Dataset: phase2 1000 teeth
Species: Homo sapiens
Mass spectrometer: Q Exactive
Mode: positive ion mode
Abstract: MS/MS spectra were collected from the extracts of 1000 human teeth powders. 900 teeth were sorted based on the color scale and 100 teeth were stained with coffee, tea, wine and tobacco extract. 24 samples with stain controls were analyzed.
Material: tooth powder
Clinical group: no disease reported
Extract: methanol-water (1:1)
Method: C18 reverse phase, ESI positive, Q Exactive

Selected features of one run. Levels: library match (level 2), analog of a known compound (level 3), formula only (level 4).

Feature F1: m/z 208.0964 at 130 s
strong (>30%): 120.0805 [C8H10N+ phenylalanine immonium]
medium (5-30%): 110.0710 162.0910 [C10H12NO+ (CH2O2 lost)] 166.0859 [C9H12NO2+ (C2H2O lost)]
weak (<5%): 84.9596 143.9967 190.0854
What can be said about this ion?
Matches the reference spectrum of N-acetylphenylalanine. Formula C11H13NO3, ion [M+H]+, structure CC(=O)NC(Cc1ccccc1)C(=O)O. Class: Carboxylic acids and derivatives.

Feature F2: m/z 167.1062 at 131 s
strong (>30%): 84.9596 107.0852 [C8H11+ (C2H4O2 lost)] 121.1008 [C9H13+ (CH2O2 lost)] 149.0957 [C10H13O+ (H2O lost)] 167.1061 [C10H15O2+ precursor]
medium (5-30%): 79.0542 [C6H7+ (C4H8O2 lost)] 81.0698 [C6H9+ (C4H6O2 lost)] 93.0696 [C7H9+ (C3H6O2 lost)] 102.9700 105.0696 [C8H9+ (C2H6O2 lost)] 109.0645 [C7H9O+ (C3H6O lost)] 120.9805 131.0851 [C10H11+ (2 H2O lost)] 143.9965
weak (<5%): 91.0540 95.0853 97.0645 139.1116 [C9H15O+ (CO lost)]
Identity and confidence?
Composition C10H15O2+; not identified further. May be an in-source fragment. Estimated probability 1.00.

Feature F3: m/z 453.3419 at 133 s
strong (>30%): 209.1643 [C12H21N2O+] 322.2478 [C18H32N3O2+] 435.3316 [C24H43N4O3+ (H2O lost)] 453.3422 [C24H45N4O4+ precursor]
medium (5-30%): 86.0963 [C5H12N+] 96.0806 [C6H10N+] 114.0910 [C6H12NO+] 120.0804 [C8H10N+] 213.1228 [C10H17N2O3+] 226.1907 [C12H24N3O+] 228.1588 [C12H22NO3+]
weak (<5%): 110.0710 113.1069 [C6H13N2+] 116.0705 [C5H10NO2+] 129.1018 [C6H13N2O+] 155.0812 169.1332 208.1802 227.1750 [C12H23N2O2+] 321.2643 339.2737 [C18H35N4O2+] 340.2581 [C18H34N3O3+]
What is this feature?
Composition C24H45N4O4+; not identified further. Class: Lactams. Estimated probability 0.99.

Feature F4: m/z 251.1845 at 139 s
strong (>30%): 117.0907 [C6H13O2+]
medium (5-30%): 99.0801 [C6H11O+] 175.1326 [C9H19O3+ (C3H8O2 lost)]
weak (<5%): 97.0646 115.0750 135.1008 152.1067 233.1295 234.1477
What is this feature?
Ion C12H27O5+, likely [M+H]+ of C12H26O5; structure open. Class: Organooxygen compounds. Estimated probability 0.98.
Possible structures for C12H26O5 [M+H]+ (probability): CC(O)COCC(C)OC(C)COCC(C)O 0.29 | Tetrapropylene glycol, CC(O)COC(C)COC(C)COC(C)CO 0.18 | CC(O)COC(C)COCC(C)OCC(C)O 0.17 | 1-[2-[2-(2-hydroxypropoxy)propoxy]propoxy]propan-2-ol, CC(O)COCC(C)OCC(C)OCC(C)O 0.09 | 3-[3-[3-(3-hydroxypropoxy)propoxy]propoxy]propan-1-ol, OCCCOCCCOCCCOCCCO 0.09 | not listed 0.18

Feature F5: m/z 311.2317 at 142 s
strong (>30%): 311.2317 [C17H31N2O3+ precursor]
medium (5-30%): 139.0749 [C8H11O2+] 195.1374 [C12H19O2+] 294.2054 [C17H28NO3+ (NH3 lost)]
weak (<5%): 86.0963 [C5H12N+] 111.0801 [C7H11O+] 143.1176 [C7H15N2O+] 222.1474 [C13H20NO2+ (C4H11NO lost)] 223.1321 [C13H19O3+ (C4H12N2 lost)] 240.1589 [C13H22NO3+ (C4H9N lost)] 241.1420 259.1347 276.1951 [C17H26NO2+ (H2O + NH3 lost)]
Annotation?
Composition C17H31N2O3+; not identified further. Estimated probability 0.98.

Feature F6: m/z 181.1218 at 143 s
strong (>30%): 83.0491 [C5H7O+ (C6H10O lost)] 111.9680 121.1009 [C9H13+ (C2H4O2 lost)] 123.0802 [C8H11O+ (C3H6O lost)] 163.1114 [C11H15O+ (H2O lost)]
medium (5-30%): 79.0541 [C6H7+] 81.0698 [C6H9+] 93.0698 [C7H9+ (C4H8O2 lost)] 95.0854 [C7H11+ (C4H6O2 lost)] 105.0698 [C8H9+ (C3H8O2 lost)] 107.0852 [C8H11+ (C3H6O2 lost)] 119.0854 [C9H11+ (C2H6O2 lost)] 122.0961 125.0705 129.9787 135.1166 [C10H15+ (CH2O2 lost)] 139.9629 145.1009 [C11H13+ (2 H2O lost)] 154.1223 157.9737 164.1068 181.1209 [C11H17O2+ precursor]
What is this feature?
Composition C11H17O2+; not identified further. Estimated probability 1.00.

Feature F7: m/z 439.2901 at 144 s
strong (>30%): 86.0963 [C5H12N+] 116.0703 [C5H10NO2+] 183.1487 [C10H19N2O+] 211.1436 [C11H19N2O2+] 324.2271 [C17H30N3O3+] 439.2905 [C22H39N4O5+ precursor]
medium (5-30%): 98.0598 [C5H8NO+] 229.1541 [C11H21N2O3+] 326.2062 [C16H28N3O4+]
weak (<5%): 126.0546 [C6H8NO2+] 255.1693
Annotation?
Ion C22H39N4O5+, likely [M+H]+ of C22H38N4O5; structure open. Class: Polypeptides. Estimated probability 1.00.
Possible structures for C22H38N4O5 [M+H]+ (probability): CC(C)CC(N)C(=O)N1CCCC1C(=O)NC(CC(C)C)C(=O)N1CCCC1C(=O)O (in silico) 0.07 | CCC(C)C(N)C(=O)N1CCCC1C(=O)NC(CC(C)C)C(=O)N1CCCC1C(=O)O (in silico) 0.04 | CCC(C)C(NC(=O)C1CCCN1C(=O)C(N)CC(C)C)C(=O)N1CCCC1C(=O)O (in silico) 0.03 | not listed 0.86

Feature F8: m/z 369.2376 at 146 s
strong (>30%): 195.1375 [C12H19O2+] 306.2053 [C18H28NO3+ (CH5NO2 lost)] 369.2376 [C19H33N2O5+ precursor]
medium (5-30%): 84.0807 [C5H10N+] 111.0802 [C7H11O+] 139.0750 [C8H11O2+] 223.1324 [C13H19O3+] 241.1428 [C13H21O4+] 323.2320 [C18H31N2O3+ (CH2O2 lost)]
weak (<5%): 86.0965 [C5H12N+] 95.0854 120.0806 [C8H10N+] 129.1017 130.0858 [C6H12NO2+] 149.1322 151.1476 [C11H19+] 177.1267 [C12H17O+] 185.1647 351.2277 [C19H31N2O4+ (H2O lost)]
Best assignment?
Composition C19H33N2O5+; not identified further. Class: Carboxylic acids and derivatives. Estimated probability 0.98.

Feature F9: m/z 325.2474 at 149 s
strong (>30%): 325.2475 [C18H33N2O3+ precursor]
medium (5-30%): 86.0963 [C5H12N+] 139.0749 [C8H11O2+] 195.1374 [C12H19O2+]
weak (<5%): 84.0807 [C5H10N+] 111.0802 [C7H11O+] 151.1476 [C11H19+] 177.1269 [C12H17O+] 290.2085 307.2361 [C18H31N2O2+ (H2O lost)] 308.2208 [C18H30NO3+ (NH3 lost)]
Annotation?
Composition C18H33N2O3+; not identified further. Estimated probability 0.99.

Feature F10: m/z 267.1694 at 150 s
strong (>30%): 207.1373 [C13H19O2+ (CH4N2O lost)] 267.1707 [C14H23N2O3+ precursor]
medium (5-30%): 95.0854 [C7H11+] 119.0853 [C9H11+] 147.1165 [C11H15+] 155.0812 [C7H11N2O2+] 161.1322 [C12H17+] 165.1270 [C11H17O+] 182.1536 [C11H20NO+ (C3H3NO2 lost)] 206.1535 [C13H20NO+ (CH3NO2 lost)] 224.1638 [C13H22NO2+ (HNCO lost)]
weak (<5%): 84.0810 [C5H10N+] 101.0710 [C4H9N2O+] 105.0700 [C8H9+] 112.0753 [C6H10NO+] 121.1011 [C9H13+] 142.1227 [C8H16NO+] 151.0756 [C9H11O2+] 164.1431 [C11H18N+] 178.1585 [C12H20N+ (C2H3NO3 lost)] 189.1277 [C13H17O+ (CH6N2O2 lost)] 225.1604
What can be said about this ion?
Composition C14H23N2O3+; not identified further. Class: Diazines. Estimated probability 1.00.

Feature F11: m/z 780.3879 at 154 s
strong (>30%): 681.3201 780.3883 [C37H55N7NaO10+ precursor]
medium (5-30%): 409.2202 455.2265 552.2775 635.3139 [C31H44N6NaO7+]
weak (<5%): 86.0960 [C5H12N+] 267.0933 308.1579 382.1748 437.2147 511.2125 570.2909 663.3080 [C32H44N6NaO8+]
What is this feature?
Ion C37H55N7NaO10+, likely [M+Na]+ of C37H55N7O10; structure open. Class: Carboxylic acids and derivatives. Estimated probability 0.99.
Possible structures for C37H55N7O10 [M+Na]+ (probability): CC(NC(=O)C(N)C(C)C)C(=O)N1CCCC1C(=O)NC(Cc1ccccc1)C(=O)N1CCCC1C(=O)NC(CCC(=O)O)C(=O)NC(C(=O)O)C(C)C (in silico) 0.21 | not listed 0.79

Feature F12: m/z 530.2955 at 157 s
strong (>30%): 229.1540 [C11H21N2O3+]
medium (5-30%): 120.0804 [C8H10N+] 127.0861 [C6H11N2O+] 155.0810 [C7H11N2O2+] 302.1484 [C16H20N3O3+] 376.2219 [C20H30N3O4+]
weak (<5%): 183.1487 217.1329 245.1276 274.1539 284.1381 [C16H18N3O2+] 530.2961 [C27H40N5O6+ precursor]
What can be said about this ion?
Ion C27H40N5O6+, likely [M+H]+ of C27H39N5O6; structure open. Class: Polypeptides. Estimated probability 0.98.
Possible structures for C27H39N5O6 [M+H]+ (probability): CCC(C)C(NC(=O)C1CCCN1C(=O)C(Cc1ccccc1)NC(=O)C1CCCN1C(=O)CN)C(=O)O 0.49 | CC(C)CC(NC(=O)C1CCCN1C(=O)C(Cc1ccccc1)NC(=O)C1CCCN1C(=O)CN)C(=O)O 0.21 | not listed 0.30

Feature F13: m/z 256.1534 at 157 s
strong (>30%): 155.0697 [C8H11O3+] 193.1217 [C12H17O2+ (CH5NO2 lost)] 239.1282 [C13H19O4+ (NH3 lost)]
medium (5-30%): 84.9596 143.1177 232.9274 250.9380
weak (<5%): 81.0699 [C6H9+] 83.0489 86.0962 91.0539 107.0850 109.0641 147.1162 158.9275 165.1275 173.0806 175.1112 176.9379 204.9332 221.1174 [C13H17O3+ (H2O + NH3 lost)] 238.1802
Which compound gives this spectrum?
Ion C13H22NO4+, likely [M+NH4]+ of C13H18O4; structure open. Estimated probability 0.98.

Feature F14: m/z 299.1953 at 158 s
strong (>30%): 144.1017 [C7H14NO2+] 238.1795 [C14H24NO2+ (CH3NO2 lost)] 299.1964 [C15H27N2O4+ precursor]
medium (5-30%): 84.0807 [C5H10N+] 86.0965 [C5H12N+] 116.0703 [C5H10NO2+] 119.0858 [C9H11+] 123.1167 [C9H15+] 147.1165 [C11H15+] 155.0816 [C7H11N2O2+] 156.0114 161.1322 [C12H17+] 165.1262 [C11H17O+] 206.1534 [C13H20NO+ (C2H7NO3 lost)] 207.1382 [C13H19O2+ (C2H8N2O2 lost)] 224.1637 [C13H22NO2+ (C2H5NO2 lost)] 239.1640 [C14H23O3+ (CH4N2O lost)] 243.0978 256.1914
weak (<5%): 112.0758 [C6H10NO+] 140.0704 [C7H10NO2+] 250.1436 [C14H20NO3+ (CH7NO lost)]
Identity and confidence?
Ion formula probably C15H27N2O4+. This ion alone may not settle the call. Estimated probability 0.65.

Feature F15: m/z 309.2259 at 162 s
strong (>30%): 117.0907 [C6H13O2+]
medium (5-30%): 99.0802 [C6H11O+] 175.1329 [C9H19O3+] 196.0942
weak (<5%): 86.0961 97.0646 101.0956 105.0697 115.0751 154.0836 166.1221 175.1459 245.0463 309.2234 [C15H33O6+ precursor]
Which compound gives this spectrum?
Ion C15H33O6+, likely [M+H]+ of C15H32O6; structure open. Class: Organooxygen compounds. Estimated probability 0.96.
Possible structures for C15H32O6 [M+H]+ (probability): PPG (5), CC(O)COC(C)COC(C)COC(C)COC(C)CO 0.19 | OCCCOCCCOCCCOCCCOCCCO 0.10 | CC(O)COCC(C)OC(C)COCC(C)OC(C)CO 0.08 | CC(O)COC(C)COCC(C)OCC(C)OCC(C)O 0.05 | CC(O)COCC(C)OCC(C)OCC(C)OCC(C)O (in silico) 0.03 | not listed 0.55

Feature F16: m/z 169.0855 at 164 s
strong (>30%): 81.0698 [C6H9+ (C3H4O3 lost)] 109.0646 [C7H9O+ (C2H4O2 lost)]
medium (5-30%): 79.0542 [C6H7+ (C3H6O3 lost)] 85.0646 [C5H9O+ (C4H4O2 lost)] 141.0905 [C8H13O2+ (CO lost)] 169.0856 [C9H13O3+ precursor]
weak (<5%): 93.0697 [C7H9+ (C2H4O3 lost)] 99.0800 109.1007 133.1008
Best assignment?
Composition C9H13O3+; not identified further. Estimated probability 1.00.

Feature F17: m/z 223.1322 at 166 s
strong (>30%): 111.0801 [C7H11O+] 139.0749 [C8H11O2+ (C5H8O lost)]
medium (5-30%): 83.0854 [C6H11+] 93.0696 [C7H9+] 97.0645 [C6H9O+] 195.1372 [C12H19O2+ (CO lost)]
weak (<5%): 95.0853 [C7H11+] 109.1009 149.1320 [C11H17+ (C2H2O3 lost)] 151.1477 177.1268 205.1213 [C13H17O2+ (H2O lost)]
Which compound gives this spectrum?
Composition C13H19O3+; not identified further. Estimated probability 0.99.

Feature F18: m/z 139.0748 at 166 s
strong (>30%): 93.0697 [C7H9+ (CH2O2 lost)] 111.0801 [C7H11O+ (CO lost)]
medium (5-30%): 83.0854 [C6H11+ (C2O2 lost)] 91.0539 [C7H7+ (CH4O2 lost)] 95.0852 [C7H11+ (CO2 lost)] 97.0645 [C6H9O+ (C2H2O lost)] 139.0750 [C8H11O2+ precursor]
weak (<5%): 79.0541 81.0699 83.0491 95.0490 113.9634 121.0648 121.1008
What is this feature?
Composition C8H11O2+; not identified further. Estimated probability 1.00.

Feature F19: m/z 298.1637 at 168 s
strong (>30%): 139.0750 [C8H11O2+] 195.1375 [C12H19O2+] 241.1429 [C13H21O4+ (C2H3NO lost)]
medium (5-30%): 111.0802 [C7H11O+] 151.1477 [C11H19+] 177.1271 [C12H17O+] 223.1325 [C13H19O3+ (C2H5NO2 lost)] 270.1694 [C14H24NO4+ (CO lost)] 280.1535 [C15H22NO4+ (H2O lost)] 298.1600
weak (<5%): 86.0962 [C5H12N+] 95.0852 109.1009 149.1321 252.1588
Annotation?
Composition C15H24NO5+; not identified further. Class: Carboxylic acids and derivatives. Estimated probability 1.00.

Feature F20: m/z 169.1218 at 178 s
strong (>30%): 81.0698 [C6H9+ (C4H8O2 lost)] 93.0697 [C7H9+ (C3H8O2 lost)] 123.1165 [C9H15+ (CH2O2 lost)] 133.1008 [C10H13+ (2 H2O lost)]
medium (5-30%): 79.0543 [C6H7+ (C4H10O2 lost)] 83.0855 [C6H11+ (C4H6O2 lost)] 85.0648 [C5H9O+ (C5H8O lost)] 86.9555 91.0540 [C7H7+ (C3H10O2 lost)] 95.0852 [C7H11+ (C3H6O2 lost)] 105.0696 [C8H9+ (C2H8O2 lost)] 107.0854 [C8H11+ (C2H6O2 lost)] 109.0645 [C7H9O+ (C3H8O lost)] 109.1009 [C8H13+ (C2H4O2 lost)] 111.0800 [C7H11O+ (C3H6O lost)] 123.0803 [C8H11O+ (C2H6O lost)] 151.1116 [C10H15O+ (H2O lost)] 169.1217 [C10H17O2+ precursor]
weak (<5%): 86.9639 95.0490 113.0595 123.0436
Identity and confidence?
Ion C10H17O2+, likely [M+H]+ of C10H16O2; structure open. Estimated probability 0.78.
Possible structures for C10H16O2 [M+H]+ (probability): Chrysanthemic acid, CC(C)=CC1C(C(=O)O)C1(C)C 0.10 | CC1COC(=O)C2C(C)CCC12 0.07 | not listed 0.83

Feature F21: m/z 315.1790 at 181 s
strong (>30%): 111.0802 [C7H11O+] 139.0750 [C8H11O2+] 195.1374 [C12H19O2+] 315.1796 [C16H27O6+ precursor]
medium (5-30%): 151.1479 [C11H19+] 157.0855 [C8H13O3+] 185.0801 [C9H13O4+] 213.1113 [C11H17O4+] 223.1316 [C13H19O3+ (C3H8O3 lost)] 241.1426 [C13H21O4+ (C3H6O2 lost)] 259.1161 [C12H19O6+ (C4H8 lost)] 269.1736 [C15H25O4+ (CH2O2 lost)] 297.1680 [C16H25O5+ (H2O lost)]
weak (<5%): 83.0855 86.0961 93.0696 101.0231 109.1010 135.1165 149.1319
Annotation?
Composition C16H27O6+; not identified further. Estimated probability 0.94.

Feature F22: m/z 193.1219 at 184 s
strong (>30%): 105.0697 [C8H9+ (C4H8O2 lost)] 107.0853 [C8H11+ (C4H6O2 lost)] 119.0852 [C9H11+ (C3H6O2 lost)] 147.1165 [C11H15+ (CH2O2 lost)] 157.1009 [C12H13+ (2 H2O lost)]
medium (5-30%): 79.0541 [C6H7+] 81.0698 [C6H9+] 91.0540 [C7H7+] 93.0696 [C7H9+] 95.0854 [C7H11+ (C5H6O2 lost)] 97.0646 [C6H9O+ (C6H8O lost)] 107.9596 109.0646 [C7H9O+ (C5H8O lost)] 121.1008 [C9H13+ (C3H4O2 lost)] 123.0803 [C8H11O+ (C4H6O lost)] 129.0695 [C10H9+ (C2H8O2 lost)] 131.0852 [C10H11+ (C2H6O2 lost)] 133.1008 [C10H13+ (C2H4O2 lost)] 151.9492 165.1272 [C11H17O+ (CO lost)] 175.1112 [C12H15O+ (H2O lost)] 175.1483
Identity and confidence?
Composition C12H17O2+; not identified further. Estimated probability 1.00.
Possible structures for C12H18O3 [M+H-H2O]+ (probability): Jasmonic acid, CCC=CCC1C(=O)CCC1CC(=O)O 0.14 | not listed 0.86

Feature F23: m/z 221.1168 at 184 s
strong (>30%): 161.0595 [C10H9O2+ (C3H8O lost)] 163.0751 [C10H11O2+ (C3H6O lost)] 179.0699 [C10H11O3+ (C3H6 lost)] 203.1062 [C13H15O2+ (H2O lost)] 221.1166 [C13H17O3+ precursor]
medium (5-30%): 90.9765 93.0697 [C7H9+] 135.0803 [C9H11O+ (C4H6O2 lost)] 137.0594 [C8H9O2+ (C5H8O lost)] 149.0592 [C9H9O2+ (C4H8O lost)] 161.0958 [C11H13O+ (C2H4O2 lost)] 161.1323 167.0700 [C9H11O3+ (C4H6 lost)] 174.0674 175.0753 [C11H11O2+ (C2H6O lost)] 175.1116 [C12H15O+ (CH2O2 lost)] 177.0905 [C11H13O2+ (C2H4O lost)] 203.1431
weak (<5%): 95.0853 [C7H11+] 105.0698 [C8H9+] 119.0853 [C9H11+] 163.1113 [C11H15O+ (C2H2O2 lost)]
What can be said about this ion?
Composition C13H17O3+; not identified further. Estimated probability 1.00.

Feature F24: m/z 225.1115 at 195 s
strong (>30%): 165.0906 [C10H13O2+ (C2H4O2 lost)]
medium (5-30%): 109.1009 [C8H13+] 137.0957 [C9H13O+ (C3H4O3 lost)]
weak (<5%): 93.0696
What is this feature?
Composition C12H17O4+; not identified further. Estimated probability 1.00.

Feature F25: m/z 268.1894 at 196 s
strong (>30%): 111.0799 [C7H11O+] 139.0746 [C8H11O2+] 195.1375 [C12H19O2+ (C3H7NO lost)] 250.1796 [C15H24NO2+ (H2O lost)] 268.1898 [C15H26NO3+ precursor]
medium (5-30%): 85.0840 151.1481 [C11H19+] 169.0975 177.1272 [C12H17O+ (C3H9NO2 lost)] 233.1536 [C15H21O2+ (H2O + NH3 lost)]
weak (<5%): 78.0969 105.0699 [C8H9+] 119.0856 [C9H11+] 123.1166 [C9H15+] 140.0795 172.9760 223.1154 241.1379 250.1559
What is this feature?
Composition C15H26NO3+; not identified further. Estimated probability 0.99.
